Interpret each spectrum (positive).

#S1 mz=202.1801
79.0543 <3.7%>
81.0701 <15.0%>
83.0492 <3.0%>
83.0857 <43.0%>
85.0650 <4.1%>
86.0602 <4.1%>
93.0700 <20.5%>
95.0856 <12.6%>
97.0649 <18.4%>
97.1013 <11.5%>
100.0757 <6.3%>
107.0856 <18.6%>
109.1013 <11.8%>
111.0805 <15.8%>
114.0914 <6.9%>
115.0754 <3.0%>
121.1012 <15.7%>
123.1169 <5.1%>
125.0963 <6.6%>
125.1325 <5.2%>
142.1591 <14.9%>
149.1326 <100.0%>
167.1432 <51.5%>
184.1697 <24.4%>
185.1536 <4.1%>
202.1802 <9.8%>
The ion is C11H24NO2+. tR 184 s.
Peaks:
  202.1802 = C11H24NO2+ (precursor)
  185.1536 = C11H21O2+ (NH3 lost)
  184.1697 = C11H22NO+ (H2O lost)
  167.1432 = C11H19O+ (H2O + NH3 lost)
  149.1326 = C11H17+ (2 H2O + NH3 lost)
  142.1591 = C9H20N+ (C2H4O2 lost)
  125.1325 = C9H17+ (C2H7NO2 lost)
  125.0963 = C8H13O+ (C3H11NO lost)
  123.1169 = C9H15+ (C2H9NO2 lost)
  121.1012 = C9H13+ (C2H11NO2 lost)
  114.0914 = C6H12NO+ (C5H12O lost)
  111.0805 = C7H11O+ (C4H13NO lost)
  109.1013 = C8H13+ (C3H11NO2 lost)
  107.0856 = C8H11+ (C3H13NO2 lost)
  100.0757 = C5H10NO+ (C6H14O lost)
  97.1013 = C7H13+ (C4H11NO2 lost)
  97.0649 = C6H9O+ (C5H15NO lost)
  95.0856 = C7H11+ (C4H13NO2 lost)
  93.0700 = C7H9+ (C4H15NO2 lost)
  86.0602 = C4H8NO+ (C7H16O lost)
  85.0650 = C5H9O+ (C6H15NO lost)
  83.0857 = C6H11+ (C5H13NO2 lost)
  81.0701 = C6H9+ (C5H15NO2 lost)

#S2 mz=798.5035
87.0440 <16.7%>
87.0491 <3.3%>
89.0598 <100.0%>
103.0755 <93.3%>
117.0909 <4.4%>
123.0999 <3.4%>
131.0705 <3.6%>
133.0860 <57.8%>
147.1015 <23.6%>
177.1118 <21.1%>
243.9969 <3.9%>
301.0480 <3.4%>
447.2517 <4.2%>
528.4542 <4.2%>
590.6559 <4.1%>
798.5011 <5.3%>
Ion C35H76NO18+, likely [M+NH4]+ of C35H72O18; structure open. tR 176 s.
Peaks:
  798.5011 = C35H76NO18+ (precursor)
  177.1118 = C8H17O4+
  147.1015 = C7H15O3+
  133.0860 = C6H13O3+
  117.0909 = C6H13O2+
  103.0755 = C5H11O2+
  89.0598 = C4H9O2+
  87.0440 = C4H7O2+
Possible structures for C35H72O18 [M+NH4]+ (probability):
  COCCOCCOCCOCCOCCOCCOCCOCCOCCOCCOCCOCCOCCOCCOCCOCCOCCO: 0.45
  COCCOCCOCCOCCOCC(COCCOCCOCCOCCOC)(COCCOCCOCCOCCOC)COCC(O)CO: 0.04
  something else: 0.51

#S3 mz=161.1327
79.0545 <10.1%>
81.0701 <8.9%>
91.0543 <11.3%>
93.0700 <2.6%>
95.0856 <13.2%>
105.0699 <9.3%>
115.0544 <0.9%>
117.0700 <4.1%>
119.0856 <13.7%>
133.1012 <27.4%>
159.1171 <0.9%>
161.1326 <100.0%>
The ion is C12H17+. tR 191 s.
Peaks:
  161.1326 = C12H17+ (precursor)
  133.1012 = C10H13+ (C2H4 lost)
  119.0856 = C9H11+ (C3H6 lost)
  117.0700 = C9H9+ (C3H8 lost)
  105.0699 = C8H9+ (C4H8 lost)
  95.0856 = C7H11+ (C5H6 lost)
  93.0700 = C7H9+ (C5H8 lost)
  91.0543 = C7H7+ (C5H10 lost)
  81.0701 = C6H9+ (C6H8 lost)
  79.0545 = C6H7+ (C6H10 lost)

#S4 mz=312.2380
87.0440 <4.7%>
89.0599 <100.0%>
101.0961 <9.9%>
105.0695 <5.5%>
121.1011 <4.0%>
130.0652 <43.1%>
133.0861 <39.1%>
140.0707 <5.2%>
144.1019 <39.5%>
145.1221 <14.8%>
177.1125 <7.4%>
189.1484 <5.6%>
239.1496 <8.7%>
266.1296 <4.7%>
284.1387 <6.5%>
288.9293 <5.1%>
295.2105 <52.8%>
The ion is C14H34NO6+. tR 183 s.
Peaks:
  295.2105 = C14H31O6+ (NH3 lost)
  239.1496 = C10H23O6+ (C4H11N lost)
  145.1221 = C8H17O2+ (C6H17NO4 lost)
  133.0861 = C6H13O3+ (C8H21NO3 lost)
  105.0695 = C8H9+
  101.0961 = C6H13O+
  89.0599 = C4H9O2+
  87.0440 = C4H7O2+

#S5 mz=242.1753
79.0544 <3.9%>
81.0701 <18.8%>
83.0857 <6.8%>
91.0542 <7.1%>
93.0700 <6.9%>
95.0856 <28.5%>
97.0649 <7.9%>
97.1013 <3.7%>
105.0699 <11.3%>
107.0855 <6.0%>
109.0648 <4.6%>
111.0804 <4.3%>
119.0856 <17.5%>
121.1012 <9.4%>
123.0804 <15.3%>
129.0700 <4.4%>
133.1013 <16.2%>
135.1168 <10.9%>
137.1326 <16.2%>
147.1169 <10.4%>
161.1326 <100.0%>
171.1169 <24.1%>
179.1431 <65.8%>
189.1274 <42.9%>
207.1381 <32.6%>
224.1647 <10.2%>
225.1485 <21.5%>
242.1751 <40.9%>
The ion is C13H24NO3+. tR 196 s.
Peaks:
  242.1751 = C13H24NO3+ (precursor)
  225.1485 = C13H21O3+ (NH3 lost)
  224.1647 = C13H22NO2+ (H2O lost)
  207.1381 = C13H19O2+ (H2O + NH3 lost)
  189.1274 = C13H17O+ (2 H2O + NH3 lost)
  179.1431 = C12H19O+ (CH5NO2 lost)
  171.1169 = C13H15+ (H9NO3 lost)
  161.1326 = C12H17+ (CH7NO3 lost)
  147.1169 = C11H15+ (C2H9NO3 lost)
  137.1326 = C10H17+ (C3H7NO3 lost)
  135.1168 = C10H15+ (C3H9NO3 lost)
  133.1013 = C10H13+ (C3H11NO3 lost)
  129.0700 = C10H9+ (C3H15NO3 lost)
  123.0804 = C8H11O+ (C5H13NO2 lost)
  121.1012 = C9H13+ (C4H11NO3 lost)
  119.0856 = C9H11+ (C4H13NO3 lost)
  111.0804 = C7H11O+ (C6H13NO2 lost)
  109.0648 = C7H9O+ (C6H15NO2 lost)
  107.0855 = C8H11+ (C5H13NO3 lost)
  105.0699 = C8H9+ (C5H15NO3 lost)
  97.0649 = C6H9O+ (C7H15NO2 lost)
  95.0856 = C7H11+ (C6H13NO3 lost)
  93.0700 = C7H9+ (C6H15NO3 lost)
  91.0542 = C7H7+ (C6H17NO3 lost)
  83.0857 = C6H11+ (C7H13NO3 lost)
  81.0701 = C6H9+ (C7H15NO3 lost)

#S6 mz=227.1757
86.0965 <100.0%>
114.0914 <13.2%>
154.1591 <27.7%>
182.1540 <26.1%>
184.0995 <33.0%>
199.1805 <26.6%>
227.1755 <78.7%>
Ion C12H23N2O2+, likely [M+H]+ of C12H22N2O2; structure open. Likely class: Carboxylic acids and derivatives. tR 177 s.
Peaks:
  227.1755 = C12H23N2O2+ (precursor)
  199.1805 = C11H23N2O+ (CO lost)
  182.1540 = C11H20NO+ (CH3NO lost)
  154.1591 = C10H20N+ (C2H3NO2 lost)
  114.0914 = C6H12NO+ (C6H11NO lost)
  86.0965 = C5H12N+ (C7H11NO2 lost)
Possible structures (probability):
  Cyclo(L-leucyl-leucyl), CC(C)CC1NC(=O)C(CC(C)C)NC1=O as [M+H]+: 0.45
  Cyclo-(Leu-Ile), CCC(C)C1N=C(O)C(CC(C)C)N=C1O as [M+H]+: 0.08
  cyclo(L-isoleucyl-isoleucyl), CCC(C)C1NC(=O)C(C(C)CC)NC1=O as [M+H]+: 0.05
  Leucylleucine, CC(C)CC(N)C(=O)NC(CC(C)C)C(=O)O as [M+H-H2O]+: 0.04
  something else: 0.38

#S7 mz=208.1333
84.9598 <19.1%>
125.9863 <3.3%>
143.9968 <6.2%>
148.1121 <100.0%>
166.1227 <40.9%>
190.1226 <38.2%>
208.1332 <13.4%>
The ion is C12H18NO2+. tR 183 s.
Peaks:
  208.1332 = C12H18NO2+ (precursor)
  190.1226 = C12H16NO+ (H2O lost)
  166.1227 = C10H16NO+ (C2H2O lost)
  148.1121 = C10H14N+ (C2H4O2 lost)

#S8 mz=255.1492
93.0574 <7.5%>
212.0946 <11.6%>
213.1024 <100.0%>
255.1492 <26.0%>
The ion is C16H19N2O+. tR 178 s.
Peaks:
  255.1492 = C16H19N2O+ (precursor)
  213.1024 = C13H13N2O+ (C3H6 lost)
  212.0946 = C13H12N2O+•

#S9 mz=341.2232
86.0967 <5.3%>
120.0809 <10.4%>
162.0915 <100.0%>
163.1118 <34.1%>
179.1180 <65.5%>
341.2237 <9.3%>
Ion C21H29N2O2+, likely [M+H]+ of C21H28N2O2; structure open. tR 195 s.
Peaks:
  341.2237 = C21H29N2O2+ (precursor)
  179.1180 = C10H15N2O+ (C11H14O lost)
  163.1118 = C11H15O+ (C10H14N2O lost)
  162.0915 = C10H12NO+ (C11H17NO lost)
  120.0809 = C8H10N+
  86.0967 = C5H12N+

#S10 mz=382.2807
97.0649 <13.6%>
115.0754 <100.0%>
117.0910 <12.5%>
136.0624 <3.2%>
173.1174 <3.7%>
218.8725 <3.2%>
Ion C18H40NO7+, likely [M+NH4]+ of C18H36O7; structure open. Likely class: Organooxygen compounds. tR 199 s.
Peaks:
  117.0910 = C6H13O2+
  115.0754 = C6H11O2+
  97.0649 = C6H9O+
Possible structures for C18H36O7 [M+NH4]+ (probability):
  CC(O)COC(C)COC(C)COC(C)COC(C)COCC1CO1 (in silico): 0.07
  CC(O)COC(C)COCC(C)OCC(C)OCC1COC(C)(C)O1: 0.04
  CC(=O)COCC(C)OCC(C)OCC(C)OCC(C)OCC(C)O (in silico): 0.03
  something else: 0.86

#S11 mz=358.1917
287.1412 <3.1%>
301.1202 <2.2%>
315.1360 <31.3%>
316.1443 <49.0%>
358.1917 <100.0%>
Ion C23H24N3O+, likely [M+H]+ of C23H23N3O; structure open. tR 175 s.
Peaks:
  358.1917 = C23H24N3O+ (precursor)
  316.1443 = C20H18N3O+ (C3H6 lost)
  315.1360 = C20H17N3O+•

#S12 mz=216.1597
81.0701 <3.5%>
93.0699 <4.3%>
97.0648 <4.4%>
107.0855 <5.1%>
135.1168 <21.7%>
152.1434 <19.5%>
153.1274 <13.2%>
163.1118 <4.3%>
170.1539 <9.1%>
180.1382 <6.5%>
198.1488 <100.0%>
Ion C11H22NO3+, likely [M+H]+ of C11H21NO3; structure open. tR 182 s.
Peaks:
  198.1488 = C11H20NO2+ (H2O lost)
  180.1382 = C11H18NO+ (2 H2O lost)
  170.1539 = C10H20NO+ (CH2O2 lost)
  163.1118 = C11H15O+ (2 H2O + NH3 lost)
  153.1274 = C10H17O+ (CH5NO2 lost)
  152.1434 = C10H18N+ (CH2O2 + H2O lost)
  135.1168 = C10H15+ (CH7NO3 lost)
  107.0855 = C8H11+ (C3H11NO3 lost)
  97.0648 = C6H9O+ (C5H13NO2 lost)
  93.0699 = C7H9+ (C4H13NO3 lost)
Possible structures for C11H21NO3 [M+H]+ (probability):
  11-amino-11-oxoundecanoic acid, NC(=O)CCCCCCCCCC(=O)O (in silico): 0.19
  11-amino-2-oxoundecanoic acid, NCCCCCCCCCC(=O)C(=O)O: 0.03
  something else: 0.78

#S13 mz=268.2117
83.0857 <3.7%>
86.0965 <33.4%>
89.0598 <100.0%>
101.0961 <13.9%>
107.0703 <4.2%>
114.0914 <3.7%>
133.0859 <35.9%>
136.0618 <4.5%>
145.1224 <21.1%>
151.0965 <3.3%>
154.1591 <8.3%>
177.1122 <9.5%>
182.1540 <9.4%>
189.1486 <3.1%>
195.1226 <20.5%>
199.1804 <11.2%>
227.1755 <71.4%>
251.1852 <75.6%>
The ion is C12H30NO5+. Likely class: Organooxygen compounds. tR 175 s.
Peaks:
  251.1852 = C12H27O5+ (NH3 lost)
  195.1226 = C8H19O5+ (C4H11N lost)
  182.1540 = C11H20NO+ (CH10O4 lost)
  154.1591 = C10H20N+ (C2H10O5 lost)
  145.1224 = C8H17O2+ (C4H13NO3 lost)
  133.0859 = C6H13O3+ (C6H17NO2 lost)
  107.0703 = C4H11O3+ (C8H19NO2 lost)
  101.0961 = C6H13O+ (C6H17NO4 lost)
  89.0598 = C4H9O2+ (C8H21NO3 lost)

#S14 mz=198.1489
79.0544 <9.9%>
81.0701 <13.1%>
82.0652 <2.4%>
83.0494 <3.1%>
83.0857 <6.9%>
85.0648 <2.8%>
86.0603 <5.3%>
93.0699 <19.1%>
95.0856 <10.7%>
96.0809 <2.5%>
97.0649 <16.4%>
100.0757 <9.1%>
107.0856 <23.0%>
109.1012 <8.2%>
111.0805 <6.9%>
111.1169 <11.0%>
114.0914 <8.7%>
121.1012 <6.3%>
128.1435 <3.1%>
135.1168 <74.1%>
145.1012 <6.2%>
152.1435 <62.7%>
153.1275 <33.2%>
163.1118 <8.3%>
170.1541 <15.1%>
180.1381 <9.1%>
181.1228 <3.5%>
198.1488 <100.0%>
The ion is C11H20NO2+. tR 182 s.
Peaks:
  198.1488 = C11H20NO2+ (precursor)
  181.1228 = C11H17O2+ (NH3 lost)
  180.1381 = C11H18NO+ (H2O lost)
  170.1541 = C10H20NO+ (CO lost)
  163.1118 = C11H15O+ (H2O + NH3 lost)
  153.1275 = C10H17O+ (CH3NO lost)
  152.1435 = C10H18N+ (CH2O2 lost)
  145.1012 = C11H13+ (2 H2O + NH3 lost)
  135.1168 = C10H15+ (CH5NO2 lost)
  128.1435 = C8H18N+ (C3H2O2 lost)
  121.1012 = C9H13+ (C2H7NO2 lost)
  114.0914 = C6H12NO+ (C5H8O lost)
  111.1169 = C8H15+ (C3H5NO2 lost)
  111.0805 = C7H11O+ (C4H9NO lost)
  109.1012 = C8H13+ (C3H7NO2 lost)
  107.0856 = C8H11+ (C3H9NO2 lost)
  100.0757 = C5H10NO+ (C6H10O lost)
  97.0649 = C6H9O+ (C5H11NO lost)
  95.0856 = C7H11+ (C4H9NO2 lost)
  93.0699 = C7H9+ (C4H11NO2 lost)
  86.0603 = C4H8NO+ (C7H12O lost)
  83.0857 = C6H11+ (C5H9NO2 lost)
  83.0494 = C5H7O+ (C6H13NO lost)
  81.0701 = C6H9+ (C5H11NO2 lost)
  79.0544 = C6H7+ (C5H13NO2 lost)

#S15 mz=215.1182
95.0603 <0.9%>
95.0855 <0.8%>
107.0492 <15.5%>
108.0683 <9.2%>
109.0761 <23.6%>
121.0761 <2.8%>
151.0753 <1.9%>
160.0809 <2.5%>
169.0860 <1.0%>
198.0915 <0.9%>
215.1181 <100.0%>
Ion C13H15N2O+, likely [M+H]+ of C13H14N2O; structure open. tR 179 s.
Peaks:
  215.1181 = C13H15N2O+ (precursor)
  121.0761 = C7H9N2+ (C6H6O lost)
  109.0761 = C6H9N2+ (C7H6O lost)
  108.0683 = C6H8N2+•
  107.0492 = C7H7O+ (C6H8N2 lost)

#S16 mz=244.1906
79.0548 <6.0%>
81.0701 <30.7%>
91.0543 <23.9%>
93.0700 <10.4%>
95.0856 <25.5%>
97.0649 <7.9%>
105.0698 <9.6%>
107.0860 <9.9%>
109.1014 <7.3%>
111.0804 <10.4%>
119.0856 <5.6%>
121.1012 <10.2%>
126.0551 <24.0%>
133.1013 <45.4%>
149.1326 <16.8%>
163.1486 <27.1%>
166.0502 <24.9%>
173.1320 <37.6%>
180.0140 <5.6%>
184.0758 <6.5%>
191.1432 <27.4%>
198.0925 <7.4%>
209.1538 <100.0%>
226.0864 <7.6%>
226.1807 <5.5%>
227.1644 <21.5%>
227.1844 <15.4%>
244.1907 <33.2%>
The ion is C13H26NO3+. tR 194 s.
Peaks:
  244.1907 = C13H26NO3+ (precursor)
  227.1644 = C13H23O3+ (NH3 lost)
  226.1807 = C13H24NO2+ (H2O lost)
  209.1538 = C13H21O2+ (H2O + NH3 lost)
  191.1432 = C13H19O+ (2 H2O + NH3 lost)
  173.1320 = C13H17+ (H9NO3 lost)
  163.1486 = C12H19+ (CH7NO3 lost)
  149.1326 = C11H17+ (C2H9NO3 lost)
  133.1013 = C10H13+ (C3H13NO3 lost)
  121.1012 = C9H13+ (C4H13NO3 lost)
  119.0856 = C9H11+ (C4H15NO3 lost)
  111.0804 = C7H11O+ (C6H15NO2 lost)
  109.1014 = C8H13+ (C5H13NO3 lost)
  107.0860 = C8H11+ (C5H15NO3 lost)
  105.0698 = C8H9+ (C5H17NO3 lost)
  97.0649 = C6H9O+ (C7H17NO2 lost)
  95.0856 = C7H11+ (C6H15NO3 lost)
  93.0700 = C7H9+ (C6H17NO3 lost)
  91.0543 = C7H7+ (C6H19NO3 lost)
  81.0701 = C6H9+ (C7H17NO3 lost)
  79.0548 = C6H7+ (C7H19NO3 lost)

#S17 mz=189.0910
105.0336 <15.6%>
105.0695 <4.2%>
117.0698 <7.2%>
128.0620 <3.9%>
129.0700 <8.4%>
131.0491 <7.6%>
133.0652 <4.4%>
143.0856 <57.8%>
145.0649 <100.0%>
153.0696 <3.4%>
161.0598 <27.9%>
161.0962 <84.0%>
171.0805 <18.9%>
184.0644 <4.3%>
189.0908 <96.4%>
The ion is C12H13O2+. tR 181 s.
Peaks:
  189.0908 = C12H13O2+ (precursor)
  171.0805 = C12H11O+ (H2O lost)
  161.0962 = C11H13O+ (CO lost)
  161.0598 = C10H9O2+ (C2H4 lost)
  145.0649 = C10H9O+ (C2H4O lost)
  143.0856 = C11H11+ (CH2O2 lost)
  133.0652 = C9H9O+ (C3H4O lost)
  131.0491 = C9H7O+ (C3H6O lost)
  129.0700 = C10H9+ (C2H4O2 lost)
  117.0698 = C9H9+ (C3H4O2 lost)
  105.0695 = C8H9+ (C4H4O2 lost)
  105.0336 = C7H5O+ (C5H8O lost)

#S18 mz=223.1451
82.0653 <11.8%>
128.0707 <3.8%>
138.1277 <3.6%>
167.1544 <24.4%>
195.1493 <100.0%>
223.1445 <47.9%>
The ion is C12H19N2O2+. tR 174 s.
Peaks:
  223.1445 = C12H19N2O2+ (precursor)
  195.1493 = C11H19N2O+ (CO lost)
  167.1544 = C10H19N2+ (C2O2 lost)
  82.0653 = C5H8N+ (C7H11NO2 lost)

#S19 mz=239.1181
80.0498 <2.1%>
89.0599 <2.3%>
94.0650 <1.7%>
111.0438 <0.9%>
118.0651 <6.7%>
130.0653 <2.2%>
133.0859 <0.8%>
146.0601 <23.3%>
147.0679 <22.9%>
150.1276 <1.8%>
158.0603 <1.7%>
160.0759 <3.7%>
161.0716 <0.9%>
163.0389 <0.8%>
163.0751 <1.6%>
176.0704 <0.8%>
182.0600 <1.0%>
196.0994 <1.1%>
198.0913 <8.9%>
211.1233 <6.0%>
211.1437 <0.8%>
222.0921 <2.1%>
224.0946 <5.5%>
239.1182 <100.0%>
The ion is C15H15N2O+. tR 180 s.
Peaks:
  239.1182 = C15H15N2O+ (precursor)
  224.0946 = C14H12N2O+•
  222.0921 = C15H12NO+ (NH3 lost)
  211.1233 = C14H15N2+ (CO lost)
  198.0913 = C13H12NO+ (C2H3N lost)
  182.0600 = C12H8NO+ (C3H7N lost)
  160.0759 = C10H10NO+ (C5H5N lost)
  158.0603 = C10H8NO+ (C5H7N lost)
  147.0679 = C9H9NO+•
  146.0601 = C9H8NO+ (C6H7N lost)
  130.0653 = C9H8N+ (C6H7NO lost)
  118.0651 = C8H8N+ (C7H7NO lost)
  94.0650 = C6H8N+ (C9H7NO lost)
  80.0498 = C5H6N+ (C10H9NO lost)

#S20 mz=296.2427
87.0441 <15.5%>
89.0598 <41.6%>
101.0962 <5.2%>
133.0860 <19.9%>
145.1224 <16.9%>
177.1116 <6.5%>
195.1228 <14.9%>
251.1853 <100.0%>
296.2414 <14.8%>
Ion C14H34NO5+, likely [M+NH4]+ of C14H30O5; structure open. tR 175 s.
Peaks:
  296.2414 = C14H34NO5+ (precursor)
  251.1853 = C12H27O5+ (C2H7N lost)
  195.1228 = C8H19O5+ (C6H15N lost)
  145.1224 = C8H17O2+ (C6H17NO3 lost)
  133.0860 = C6H13O3+ (C8H21NO2 lost)
  101.0962 = C6H13O+ (C8H21NO4 lost)
  89.0598 = C4H9O2+
  87.0441 = C4H7O2+
Possible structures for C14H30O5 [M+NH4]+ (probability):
  1-[2-[2-[2-(2-ethoxyethoxy)ethoxy]ethoxy]ethoxy]butane, CCCCOCCOCCOCCOCCOCC: 0.36
  something else: 0.64

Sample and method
Species: Amycolatopsis
Acquired on: Q-Exactive
Preparation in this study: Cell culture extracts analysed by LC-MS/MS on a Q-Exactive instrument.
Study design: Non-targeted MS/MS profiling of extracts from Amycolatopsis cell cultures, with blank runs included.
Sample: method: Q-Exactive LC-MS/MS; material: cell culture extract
Title: Amycolatopsis Extracts
